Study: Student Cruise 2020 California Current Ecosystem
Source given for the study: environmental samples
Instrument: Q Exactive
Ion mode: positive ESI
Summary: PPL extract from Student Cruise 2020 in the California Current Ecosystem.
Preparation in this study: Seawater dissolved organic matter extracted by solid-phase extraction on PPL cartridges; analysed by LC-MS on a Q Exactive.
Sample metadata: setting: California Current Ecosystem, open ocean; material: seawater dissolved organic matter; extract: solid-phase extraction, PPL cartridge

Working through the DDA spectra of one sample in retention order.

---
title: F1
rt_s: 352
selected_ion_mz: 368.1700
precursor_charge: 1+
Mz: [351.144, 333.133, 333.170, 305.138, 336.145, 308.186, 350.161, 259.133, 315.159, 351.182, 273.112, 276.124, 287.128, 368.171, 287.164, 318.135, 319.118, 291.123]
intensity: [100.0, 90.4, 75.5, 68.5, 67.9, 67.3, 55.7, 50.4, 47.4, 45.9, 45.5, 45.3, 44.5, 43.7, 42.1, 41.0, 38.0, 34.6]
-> Composition C18H26NO7+; not identified further. Another ion of the same compound would help confirm this. Confidence 0.97.
Peak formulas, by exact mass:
  368.171 = precursor
  351.144 = C18H23O7+
  350.161 = C18H24NO6+
  336.145 = C17H22NO6+
  333.133 = C18H21O6+
  319.118 = C17H19O6+
  318.135 = C17H20NO5+
  305.138 = C17H21O5+
  291.123 = C16H19O5+
  287.128 = C17H19O4+
  276.124 = C15H18NO4+
  273.112 = C16H17O4+
  259.133 = C16H19O3+

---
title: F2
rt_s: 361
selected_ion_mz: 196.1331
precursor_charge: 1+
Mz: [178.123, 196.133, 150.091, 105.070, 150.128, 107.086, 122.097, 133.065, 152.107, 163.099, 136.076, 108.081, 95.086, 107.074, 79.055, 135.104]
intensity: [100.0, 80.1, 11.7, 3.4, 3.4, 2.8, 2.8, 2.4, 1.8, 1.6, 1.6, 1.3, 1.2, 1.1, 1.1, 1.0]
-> Composition C11H18NO2+; not identified further. Confidence 1.00.
Peak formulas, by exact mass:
  196.133 = precursor
  178.123 = C11H16NO+
  150.091 = C9H12NO+

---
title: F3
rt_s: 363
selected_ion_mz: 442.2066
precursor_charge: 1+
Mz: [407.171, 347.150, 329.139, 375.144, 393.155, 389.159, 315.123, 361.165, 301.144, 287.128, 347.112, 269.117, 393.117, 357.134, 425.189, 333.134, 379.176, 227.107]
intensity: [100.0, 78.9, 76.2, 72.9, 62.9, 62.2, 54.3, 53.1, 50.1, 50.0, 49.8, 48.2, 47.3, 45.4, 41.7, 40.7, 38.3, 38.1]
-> C21H32NO9+; most likely C21H28O9 as [M+NH4]+. No structure assigned. Confidence 0.99.
Peak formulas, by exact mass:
  407.171 = C21H27O8+
  393.155 = C20H25O8+
  389.159 = C21H25O7+
  379.176 = C20H27O7+
  375.144 = C20H23O7+
  361.165 = C20H25O6+
  357.134 = C20H21O6+
  347.150 = C19H23O6+
  333.134 = C18H21O6+
  329.139 = C19H21O5+
  315.123 = C18H19O5+
  301.144 = C18H21O4+
  227.107 = C15H15O2+

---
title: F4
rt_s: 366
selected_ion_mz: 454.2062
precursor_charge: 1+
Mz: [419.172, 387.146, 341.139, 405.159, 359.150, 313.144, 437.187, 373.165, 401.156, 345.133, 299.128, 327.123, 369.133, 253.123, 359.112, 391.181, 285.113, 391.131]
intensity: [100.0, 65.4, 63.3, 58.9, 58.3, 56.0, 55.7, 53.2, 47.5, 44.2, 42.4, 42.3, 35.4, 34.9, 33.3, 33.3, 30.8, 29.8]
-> C22H32NO9+; most likely C22H28O9 as [M+NH4]+. No structure assigned. Confidence 0.96.
Peak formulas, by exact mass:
  419.172 = C22H27O8+
  387.146 = C21H23O7+
  373.165 = C21H25O6+
  369.133 = C21H21O6+
  359.150 = C20H23O6+
  345.133 = C19H21O6+
  341.139 = C20H21O5+
  327.123 = C19H19O5+
  313.144 = C19H21O4+

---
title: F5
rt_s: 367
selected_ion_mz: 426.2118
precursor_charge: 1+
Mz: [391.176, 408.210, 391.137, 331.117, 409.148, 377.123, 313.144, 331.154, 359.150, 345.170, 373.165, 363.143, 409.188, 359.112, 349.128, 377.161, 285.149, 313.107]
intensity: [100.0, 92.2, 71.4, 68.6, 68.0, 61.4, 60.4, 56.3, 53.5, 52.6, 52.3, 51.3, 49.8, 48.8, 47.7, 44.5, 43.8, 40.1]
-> C21H32NO8+; most likely C21H28O8 as [M+NH4]+. No structure assigned. Confidence 0.98.
Peak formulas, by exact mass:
  409.188 = C21H29O8+
  391.176 = C21H27O7+
  377.161 = C20H25O7+
  373.165 = C21H25O6+
  359.150 = C20H23O6+
  349.128 = C18H21O7+
  345.170 = C20H25O5+
  331.154 = C19H23O5+
  313.144 = C19H21O4+
  285.149 = C18H21O3+

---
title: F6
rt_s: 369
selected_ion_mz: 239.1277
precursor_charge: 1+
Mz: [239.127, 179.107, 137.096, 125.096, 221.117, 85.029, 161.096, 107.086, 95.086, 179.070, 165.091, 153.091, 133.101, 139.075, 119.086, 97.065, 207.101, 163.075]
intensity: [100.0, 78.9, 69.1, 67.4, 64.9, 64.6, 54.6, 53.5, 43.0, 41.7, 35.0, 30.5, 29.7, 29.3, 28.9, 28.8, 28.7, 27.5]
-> C13H19O4+; most likely C13H18O4 as [M+H]+. No structure assigned. Confidence 0.96.
Peak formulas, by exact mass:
  239.127 = precursor
  221.117 = C13H17O3+
  207.101 = C12H15O3+
  179.107 = C11H15O2+
  179.070 = C10H11O3+
  165.091 = C10H13O2+
  163.075 = C10H11O2+
  161.096 = C11H13O+
  153.091 = C9H13O2+
  139.075 = C8H11O2+
  137.096 = C9H13O+
  133.101 = C10H13+
  125.096 = C8H13O+
  119.086 = C9H11+
  107.086 = C8H11+
  97.065 = C6H9O+
  95.086 = C7H11+
  85.029 = C4H5O2+

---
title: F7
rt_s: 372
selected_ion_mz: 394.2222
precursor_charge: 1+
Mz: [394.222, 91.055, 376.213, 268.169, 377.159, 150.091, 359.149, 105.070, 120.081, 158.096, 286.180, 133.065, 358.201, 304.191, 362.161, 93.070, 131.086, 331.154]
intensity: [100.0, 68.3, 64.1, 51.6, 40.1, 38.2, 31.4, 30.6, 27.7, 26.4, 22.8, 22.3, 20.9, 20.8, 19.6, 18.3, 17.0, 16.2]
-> C21H32NO6+; most likely C21H31NO6 as [M+H]+. No structure assigned. Confidence 0.86.
Peak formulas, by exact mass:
  394.222 = precursor
  376.213 = C21H30NO5+
  358.201 = C21H28NO4+
  331.154 = C19H23O5+
  304.191 = C18H26NO3+
  268.169 = C18H22NO+
  158.096 = C11H12N+
  150.091 = C9H12NO+
  133.065 = C9H9O+
  131.086 = C10H11+
  120.081 = C8H10N+
  105.070 = C8H9+
  93.070 = C7H9+
  91.055 = C7H7+

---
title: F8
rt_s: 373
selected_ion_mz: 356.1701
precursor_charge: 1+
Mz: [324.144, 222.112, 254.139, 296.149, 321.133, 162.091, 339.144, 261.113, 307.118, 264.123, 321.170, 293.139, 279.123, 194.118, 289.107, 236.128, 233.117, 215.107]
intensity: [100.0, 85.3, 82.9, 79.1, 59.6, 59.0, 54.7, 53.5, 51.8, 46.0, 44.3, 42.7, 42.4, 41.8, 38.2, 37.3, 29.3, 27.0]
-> Composition C17H26NO7+; not identified further. Confidence 1.00.
Peak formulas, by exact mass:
  339.144 = C17H23O7+
  324.144 = C16H22NO6+
  321.133 = C17H21O6+
  307.118 = C16H19O6+
  296.149 = C15H22NO5+
  293.139 = C16H21O5+
  289.107 = C16H17O5+
  279.123 = C15H19O5+
  261.113 = C15H17O4+
  254.139 = C13H20NO4+
  236.128 = C13H18NO3+
  233.117 = C14H17O3+
  222.112 = C12H16NO3+
  215.107 = C14H15O2+
  194.118 = C11H16NO2+
  162.091 = C10H12NO+

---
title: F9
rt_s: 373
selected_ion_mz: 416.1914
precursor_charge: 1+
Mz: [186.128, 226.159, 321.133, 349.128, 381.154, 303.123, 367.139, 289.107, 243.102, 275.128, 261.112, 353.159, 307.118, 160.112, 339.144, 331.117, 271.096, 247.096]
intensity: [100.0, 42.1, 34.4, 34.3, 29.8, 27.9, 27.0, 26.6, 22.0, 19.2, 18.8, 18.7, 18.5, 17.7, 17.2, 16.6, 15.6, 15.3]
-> Composition C19H30NO9+; not identified further. Confidence 0.91.
Peak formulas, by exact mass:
  367.139 = C18H23O8+
  353.159 = C18H25O7+
  349.128 = C18H21O7+
  339.144 = C17H23O7+
  321.133 = C17H21O6+
  307.118 = C16H19O6+
  303.123 = C17H19O5+
  289.107 = C16H17O5+
  275.128 = C16H19O4+
  271.096 = C16H15O4+
  226.159 = C16H20N+
  186.128 = C13H16N+
  160.112 = C11H14N+

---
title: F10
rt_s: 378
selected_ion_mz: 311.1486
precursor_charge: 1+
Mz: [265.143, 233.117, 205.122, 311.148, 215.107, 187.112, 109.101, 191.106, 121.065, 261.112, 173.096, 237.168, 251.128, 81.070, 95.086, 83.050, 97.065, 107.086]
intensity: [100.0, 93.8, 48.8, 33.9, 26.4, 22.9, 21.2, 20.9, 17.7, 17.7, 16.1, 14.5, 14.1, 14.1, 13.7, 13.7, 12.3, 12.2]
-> C16H23O6+; most likely C16H22O6 as [M+H]+. No structure assigned. Confidence 0.98.
Peak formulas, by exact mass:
  311.148 = precursor
  265.143 = C15H21O4+
  251.128 = C14H19O4+
  233.117 = C14H17O3+
  215.107 = C14H15O2+
  205.122 = C13H17O2+
  191.106 = C12H15O2+
  187.112 = C13H15O+
  173.096 = C12H13O+
  121.065 = C8H9O+
  109.101 = C8H13+
  107.086 = C8H11+
  97.065 = C6H9O+
  95.086 = C7H11+
  83.050 = C5H7O+
  81.070 = C6H9+

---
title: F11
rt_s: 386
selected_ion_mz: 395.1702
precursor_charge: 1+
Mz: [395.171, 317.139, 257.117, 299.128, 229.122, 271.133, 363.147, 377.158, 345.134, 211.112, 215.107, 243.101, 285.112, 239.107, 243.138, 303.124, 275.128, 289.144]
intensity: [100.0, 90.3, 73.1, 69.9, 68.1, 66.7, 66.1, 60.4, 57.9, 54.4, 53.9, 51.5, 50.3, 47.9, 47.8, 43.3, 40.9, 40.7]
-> C20H27O8+; most likely C20H26O8 as [M+H]+. No structure assigned. Confidence 0.97.
Peak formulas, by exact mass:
  395.171 = precursor
  345.134 = C19H21O6+
  317.139 = C18H21O5+
  303.124 = C17H19O5+
  299.128 = C18H19O4+
  289.144 = C17H21O4+
  285.112 = C17H17O4+
  275.128 = C16H19O4+
  271.133 = C17H19O3+
  257.117 = C16H17O3+
  243.138 = C16H19O2+
  243.101 = C15H15O3+
  229.122 = C15H17O2+
  215.107 = C14H15O2+
  211.112 = C15H15O+

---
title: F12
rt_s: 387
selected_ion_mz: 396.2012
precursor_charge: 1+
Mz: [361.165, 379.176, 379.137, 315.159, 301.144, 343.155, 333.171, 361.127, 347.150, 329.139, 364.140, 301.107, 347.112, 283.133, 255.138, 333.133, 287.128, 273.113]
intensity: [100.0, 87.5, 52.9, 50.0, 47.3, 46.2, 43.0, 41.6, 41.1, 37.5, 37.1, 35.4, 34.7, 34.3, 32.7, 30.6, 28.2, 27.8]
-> Composition C20H30NO7+; not identified further. Confidence 1.00.
Peak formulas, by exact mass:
  379.176 = C20H27O7+
  361.165 = C20H25O6+
  347.150 = C19H23O6+
  343.155 = C20H23O5+
  333.171 = C19H25O5+
  333.133 = C18H21O6+
  329.139 = C19H21O5+
  315.159 = C19H23O4+
  301.144 = C18H21O4+
  301.107 = C17H17O5+
  287.128 = C17H19O4+
  283.133 = C18H19O3+
  255.138 = C17H19O2+

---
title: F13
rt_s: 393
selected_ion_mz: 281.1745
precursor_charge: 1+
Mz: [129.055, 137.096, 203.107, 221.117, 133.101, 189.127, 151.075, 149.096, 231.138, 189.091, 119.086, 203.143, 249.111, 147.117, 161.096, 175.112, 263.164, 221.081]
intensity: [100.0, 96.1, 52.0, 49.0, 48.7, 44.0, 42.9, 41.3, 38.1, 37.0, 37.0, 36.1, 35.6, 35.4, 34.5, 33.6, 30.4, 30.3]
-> Composition C16H25O4+; not identified further. Confidence 1.00.
Peak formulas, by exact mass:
  263.164 = C16H23O3+
  203.143 = C14H19O+
  203.107 = C13H15O2+
  189.127 = C13H17O+
  175.112 = C12H15O+
  161.096 = C11H13O+
  151.075 = C9H11O2+
  149.096 = C10H13O+
  147.117 = C11H15+
  137.096 = C9H13O+
  133.101 = C10H13+
  129.055 = C6H9O3+
  119.086 = C9H11+

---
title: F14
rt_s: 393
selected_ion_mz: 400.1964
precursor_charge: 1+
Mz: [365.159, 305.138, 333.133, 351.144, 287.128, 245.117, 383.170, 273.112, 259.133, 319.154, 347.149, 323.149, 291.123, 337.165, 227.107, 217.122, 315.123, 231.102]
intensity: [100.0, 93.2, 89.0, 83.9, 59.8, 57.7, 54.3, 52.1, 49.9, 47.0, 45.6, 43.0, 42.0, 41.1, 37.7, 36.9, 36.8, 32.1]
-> C19H30NO8+; most likely C19H26O8 as [M+NH4]+. No structure assigned. Confidence 0.98.
Peak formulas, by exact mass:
  383.170 = C19H27O8+
  365.159 = C19H25O7+
  351.144 = C18H23O7+
  337.165 = C18H25O6+
  333.133 = C18H21O6+
  323.149 = C17H23O6+
  319.154 = C18H23O5+
  315.123 = C18H19O5+
  305.138 = C17H21O5+
  291.123 = C16H19O5+
  287.128 = C17H19O4+
  273.112 = C16H17O4+
  259.133 = C16H19O3+
  217.122 = C14H17O2+

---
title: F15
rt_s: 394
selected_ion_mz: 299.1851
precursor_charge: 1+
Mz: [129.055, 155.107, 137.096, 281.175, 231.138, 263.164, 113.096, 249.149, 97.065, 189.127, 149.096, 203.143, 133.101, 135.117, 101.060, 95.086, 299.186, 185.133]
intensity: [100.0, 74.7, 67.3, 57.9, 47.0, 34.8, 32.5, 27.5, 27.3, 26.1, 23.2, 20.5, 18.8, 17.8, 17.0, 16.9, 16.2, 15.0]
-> Composition C16H27O5+; not identified further. Confidence 1.00.
Peak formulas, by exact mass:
  299.186 = precursor
  281.175 = C16H25O4+
  263.164 = C16H23O3+
  249.149 = C15H21O3+
  231.138 = C15H19O2+
  203.143 = C14H19O+
  189.127 = C13H17O+
  185.133 = C14H17+
  155.107 = C9H15O2+
  149.096 = C10H13O+
  137.096 = C9H13O+
  135.117 = C10H15+
  133.101 = C10H13+
  129.055 = C6H9O3+
  113.096 = C7H13O+
  101.060 = C5H9O2+
  97.065 = C6H9O+
  95.086 = C7H11+

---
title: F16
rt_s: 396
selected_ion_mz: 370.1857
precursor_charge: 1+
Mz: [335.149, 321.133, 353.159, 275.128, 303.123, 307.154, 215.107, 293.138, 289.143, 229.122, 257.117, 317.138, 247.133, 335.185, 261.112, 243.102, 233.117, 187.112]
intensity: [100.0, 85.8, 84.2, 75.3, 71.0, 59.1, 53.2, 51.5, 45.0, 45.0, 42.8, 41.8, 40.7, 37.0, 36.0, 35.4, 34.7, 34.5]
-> Composition C18H28NO7+; not identified further. Confidence 1.00.
Peak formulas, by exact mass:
  353.159 = C18H25O7+
  335.149 = C18H23O6+
  321.133 = C17H21O6+
  317.138 = C18H21O5+
  307.154 = C17H23O5+
  303.123 = C17H19O5+
  293.138 = C16H21O5+
  289.143 = C17H21O4+
  275.128 = C16H19O4+
  261.112 = C15H17O4+
  257.117 = C16H17O3+
  247.133 = C15H19O3+
  243.102 = C15H15O3+
  233.117 = C14H17O3+
  229.122 = C15H17O2+
  187.112 = C13H15O+

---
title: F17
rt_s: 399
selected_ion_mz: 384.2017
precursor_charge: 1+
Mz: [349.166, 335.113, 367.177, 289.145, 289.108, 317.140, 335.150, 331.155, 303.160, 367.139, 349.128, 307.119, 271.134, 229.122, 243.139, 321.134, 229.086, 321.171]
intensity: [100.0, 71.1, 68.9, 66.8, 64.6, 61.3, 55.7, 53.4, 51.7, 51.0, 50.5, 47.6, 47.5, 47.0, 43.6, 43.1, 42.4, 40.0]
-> C19H30NO7+; most likely C19H26O7 as [M+NH4]+. No structure assigned. Confidence 0.94.
Peak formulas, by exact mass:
  367.177 = C19H27O7+
  349.166 = C19H25O6+
  335.150 = C18H23O6+
  331.155 = C19H23O5+
  321.171 = C18H25O5+
  321.134 = C17H21O6+
  317.140 = C18H21O5+
  307.119 = C16H19O6+
  303.160 = C18H23O4+
  289.145 = C17H21O4+
  289.108 = C16H17O5+
  271.134 = C17H19O3+
  243.139 = C16H19O2+

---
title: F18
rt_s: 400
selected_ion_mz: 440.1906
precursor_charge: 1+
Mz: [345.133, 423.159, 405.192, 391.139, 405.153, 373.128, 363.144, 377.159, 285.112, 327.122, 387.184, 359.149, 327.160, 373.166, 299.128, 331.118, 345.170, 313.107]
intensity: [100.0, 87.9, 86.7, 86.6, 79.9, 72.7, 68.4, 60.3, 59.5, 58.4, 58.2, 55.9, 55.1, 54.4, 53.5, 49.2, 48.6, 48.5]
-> Composition C21H30NO9+; not identified further. Confidence 0.99.
Peak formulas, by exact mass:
  391.139 = C20H23O8+
  377.159 = C20H25O7+
  363.144 = C19H23O7+
  345.170 = C20H25O5+
  345.133 = C19H21O6+
  331.118 = C18H19O6+
  327.160 = C20H23O4+
  313.107 = C18H17O5+
  299.128 = C18H19O4+

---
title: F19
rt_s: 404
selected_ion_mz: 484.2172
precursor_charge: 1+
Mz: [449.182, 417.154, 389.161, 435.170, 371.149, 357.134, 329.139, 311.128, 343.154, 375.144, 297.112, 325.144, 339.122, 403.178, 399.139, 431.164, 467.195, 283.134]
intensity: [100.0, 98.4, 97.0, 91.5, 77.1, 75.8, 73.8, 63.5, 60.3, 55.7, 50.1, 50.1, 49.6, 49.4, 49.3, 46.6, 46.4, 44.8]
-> C23H34NO10+; most likely C23H30O10 as [M+NH4]+. No structure assigned. Confidence 0.96.
Peak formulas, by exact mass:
  449.182 = C23H29O9+
  417.154 = C22H25O8+
  389.161 = C21H25O7+
  375.144 = C20H23O7+
  371.149 = C21H23O6+
  357.134 = C20H21O6+
  343.154 = C20H23O5+
  325.144 = C20H21O4+

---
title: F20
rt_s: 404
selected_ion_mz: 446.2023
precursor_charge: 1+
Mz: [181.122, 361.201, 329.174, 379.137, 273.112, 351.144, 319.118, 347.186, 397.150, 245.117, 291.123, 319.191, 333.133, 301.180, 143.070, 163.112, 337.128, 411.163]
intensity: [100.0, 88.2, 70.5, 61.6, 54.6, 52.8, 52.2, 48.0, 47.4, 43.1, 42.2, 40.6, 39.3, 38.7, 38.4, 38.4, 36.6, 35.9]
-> C20H32NO10+; most likely C20H28O10 as [M+NH4]+. No structure assigned. Confidence 0.95.
Peak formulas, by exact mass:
  397.150 = C19H25O9+
  351.144 = C18H23O7+
  337.128 = C17H21O7+
  333.133 = C18H21O6+
  319.191 = C19H27O4+
  319.118 = C17H19O6+
  301.180 = C19H25O3+
  245.117 = C15H17O3+
  181.122 = C11H17O2+
  163.112 = C11H15O+
  143.070 = C7H11O3+

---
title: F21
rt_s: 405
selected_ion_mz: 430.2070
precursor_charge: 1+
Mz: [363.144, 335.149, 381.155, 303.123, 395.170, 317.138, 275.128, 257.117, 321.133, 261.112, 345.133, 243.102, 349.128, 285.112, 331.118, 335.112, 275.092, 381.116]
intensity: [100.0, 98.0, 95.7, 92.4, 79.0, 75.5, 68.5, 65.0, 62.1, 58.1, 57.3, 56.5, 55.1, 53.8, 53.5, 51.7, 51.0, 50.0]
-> C20H32NO9+; most likely C20H28O9 as [M+NH4]+. No structure assigned. Confidence 0.97.
Peak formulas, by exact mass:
  395.170 = C20H27O8+
  381.155 = C19H25O8+
  363.144 = C19H23O7+
  345.133 = C19H21O6+
  335.149 = C18H23O6+
  331.118 = C18H19O6+
  321.133 = C17H21O6+
  317.138 = C18H21O5+
  303.123 = C17H19O5+
  285.112 = C17H17O4+

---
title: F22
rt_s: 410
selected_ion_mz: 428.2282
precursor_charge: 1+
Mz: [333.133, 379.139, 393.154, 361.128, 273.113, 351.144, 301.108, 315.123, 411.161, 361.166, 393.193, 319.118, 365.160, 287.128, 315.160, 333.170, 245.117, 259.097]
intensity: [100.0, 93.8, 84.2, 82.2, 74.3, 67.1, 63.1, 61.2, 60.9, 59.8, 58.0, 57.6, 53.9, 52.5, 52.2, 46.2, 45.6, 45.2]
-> C21H34NO8+; most likely C21H30O8 as [M+NH4]+. No structure assigned. Confidence 0.94.
Peak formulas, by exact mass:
  393.193 = C21H29O7+
  365.160 = C19H25O7+
  361.166 = C20H25O6+
  351.144 = C18H23O7+
  333.170 = C19H25O5+
  333.133 = C18H21O6+
  315.160 = C19H23O4+
  315.123 = C18H19O5+

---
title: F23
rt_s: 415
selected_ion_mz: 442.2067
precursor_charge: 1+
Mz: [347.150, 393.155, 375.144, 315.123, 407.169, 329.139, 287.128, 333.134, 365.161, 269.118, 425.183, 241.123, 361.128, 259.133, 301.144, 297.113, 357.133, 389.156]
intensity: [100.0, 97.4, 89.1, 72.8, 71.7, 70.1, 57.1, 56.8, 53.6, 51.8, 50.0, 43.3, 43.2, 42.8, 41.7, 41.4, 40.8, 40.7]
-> C21H32NO9+; most likely C21H28O9 as [M+NH4]+. No structure assigned. Confidence 0.96.
Peak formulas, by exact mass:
  425.183 = C21H29O9+
  393.155 = C20H25O8+
  375.144 = C20H23O7+
  365.161 = C19H25O7+
  361.128 = C19H21O7+
  347.150 = C19H23O6+
  333.134 = C18H21O6+
  329.139 = C19H21O5+
  315.123 = C18H19O5+
  301.144 = C18H21O4+
  297.113 = C18H17O4+
  259.133 = C16H19O3+
  241.123 = C16H17O2+

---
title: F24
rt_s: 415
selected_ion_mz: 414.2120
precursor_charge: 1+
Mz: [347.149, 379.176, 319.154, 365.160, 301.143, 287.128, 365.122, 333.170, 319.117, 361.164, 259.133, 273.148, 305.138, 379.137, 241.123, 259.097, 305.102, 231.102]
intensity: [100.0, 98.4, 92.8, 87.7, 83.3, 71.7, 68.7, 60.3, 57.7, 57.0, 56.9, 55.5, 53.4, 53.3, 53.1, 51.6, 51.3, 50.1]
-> C20H32NO8+; most likely C20H28O8 as [M+NH4]+. No structure assigned. Confidence 0.98.
Peak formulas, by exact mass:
  379.176 = C20H27O7+
  365.160 = C19H25O7+
  347.149 = C19H23O6+
  333.170 = C19H25O5+
  319.154 = C18H23O5+
  305.138 = C17H21O5+
  301.143 = C18H21O4+
  287.128 = C17H19O4+

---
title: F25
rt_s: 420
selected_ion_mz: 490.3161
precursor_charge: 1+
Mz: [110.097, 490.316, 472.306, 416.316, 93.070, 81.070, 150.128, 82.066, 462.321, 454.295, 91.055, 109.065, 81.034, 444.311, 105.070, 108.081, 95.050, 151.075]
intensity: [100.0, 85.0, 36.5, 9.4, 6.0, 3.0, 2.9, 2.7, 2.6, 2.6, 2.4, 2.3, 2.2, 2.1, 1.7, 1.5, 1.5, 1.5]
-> Composition C28H44NO6+; not identified further. Confidence 1.00.
Peak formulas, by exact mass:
  490.316 = precursor
  472.306 = C28H42NO5+
  110.097 = C7H12N+
  93.070 = C7H9+

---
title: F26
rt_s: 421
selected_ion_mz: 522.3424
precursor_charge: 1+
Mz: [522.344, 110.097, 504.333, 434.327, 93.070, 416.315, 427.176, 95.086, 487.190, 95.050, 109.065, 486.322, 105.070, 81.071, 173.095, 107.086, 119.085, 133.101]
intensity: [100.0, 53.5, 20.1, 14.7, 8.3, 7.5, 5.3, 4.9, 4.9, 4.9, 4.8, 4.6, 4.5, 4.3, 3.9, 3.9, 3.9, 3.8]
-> Composition C29H48NO7+; not identified further. Confidence 0.99.
Peak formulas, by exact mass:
  522.344 = precursor
  504.333 = C29H46NO6+
  486.322 = C29H44NO5+
  434.327 = C26H44NO4+
  133.101 = C10H13+
  119.085 = C9H11+
  110.097 = C7H12N+
  109.065 = C7H9O+
  107.086 = C8H11+
  105.070 = C8H9+
  95.086 = C7H11+
  95.050 = C6H7O+
  93.070 = C7H9+
  81.071 = C6H9+

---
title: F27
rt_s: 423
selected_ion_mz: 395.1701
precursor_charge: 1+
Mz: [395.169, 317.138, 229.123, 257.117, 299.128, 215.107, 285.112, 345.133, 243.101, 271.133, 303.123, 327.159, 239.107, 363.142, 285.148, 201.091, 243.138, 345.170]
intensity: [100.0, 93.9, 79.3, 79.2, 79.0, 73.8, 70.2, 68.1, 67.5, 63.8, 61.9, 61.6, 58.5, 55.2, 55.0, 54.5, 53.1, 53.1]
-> C20H27O8+; most likely C20H26O8 as [M+H]+. No structure assigned. Confidence 0.93.
Peak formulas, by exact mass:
  395.169 = precursor
  345.133 = C19H21O6+
  317.138 = C18H21O5+
  303.123 = C17H19O5+
  299.128 = C18H19O4+
  285.148 = C18H21O3+
  285.112 = C17H17O4+
  271.133 = C17H19O3+
  257.117 = C16H17O3+
  243.138 = C16H19O2+
  229.123 = C15H17O2+
  215.107 = C14H15O2+
  201.091 = C13H13O2+

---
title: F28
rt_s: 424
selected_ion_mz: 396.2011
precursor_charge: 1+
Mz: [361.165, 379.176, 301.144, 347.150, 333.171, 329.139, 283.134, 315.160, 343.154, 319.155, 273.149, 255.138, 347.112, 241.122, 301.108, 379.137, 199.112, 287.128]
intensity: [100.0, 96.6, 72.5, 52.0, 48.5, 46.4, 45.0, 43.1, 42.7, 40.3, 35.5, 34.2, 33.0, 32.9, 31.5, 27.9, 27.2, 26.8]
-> Composition C20H30NO7+; not identified further. Confidence 1.00.
Peak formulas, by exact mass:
  379.176 = C20H27O7+
  361.165 = C20H25O6+
  347.150 = C19H23O6+
  343.154 = C20H23O5+
  333.171 = C19H25O5+
  329.139 = C19H21O5+
  319.155 = C18H23O5+
  315.160 = C19H23O4+
  301.144 = C18H21O4+
  301.108 = C17H17O5+
  287.128 = C17H19O4+
  283.134 = C18H19O3+
  273.149 = C17H21O3+
  255.138 = C17H19O2+
  199.112 = C14H15O+

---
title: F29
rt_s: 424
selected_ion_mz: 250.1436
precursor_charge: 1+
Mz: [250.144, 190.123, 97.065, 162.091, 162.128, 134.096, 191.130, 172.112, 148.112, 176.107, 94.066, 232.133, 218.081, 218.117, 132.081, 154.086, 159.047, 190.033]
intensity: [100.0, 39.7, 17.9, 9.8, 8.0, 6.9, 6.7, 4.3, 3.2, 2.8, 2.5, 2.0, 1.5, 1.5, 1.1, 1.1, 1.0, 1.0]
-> Composition C14H20NO3+; not identified further. Confidence 1.00.
Peak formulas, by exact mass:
  250.144 = precursor
  191.130 = C12H17NO+•
  190.123 = C12H16NO+
  176.107 = C11H14NO+
  172.112 = C12H14N+
  162.128 = C11H16N+
  162.091 = C10H12NO+
  148.112 = C10H14N+
  134.096 = C9H12N+
  97.065 = C6H9O+
  94.066 = C6H8N+
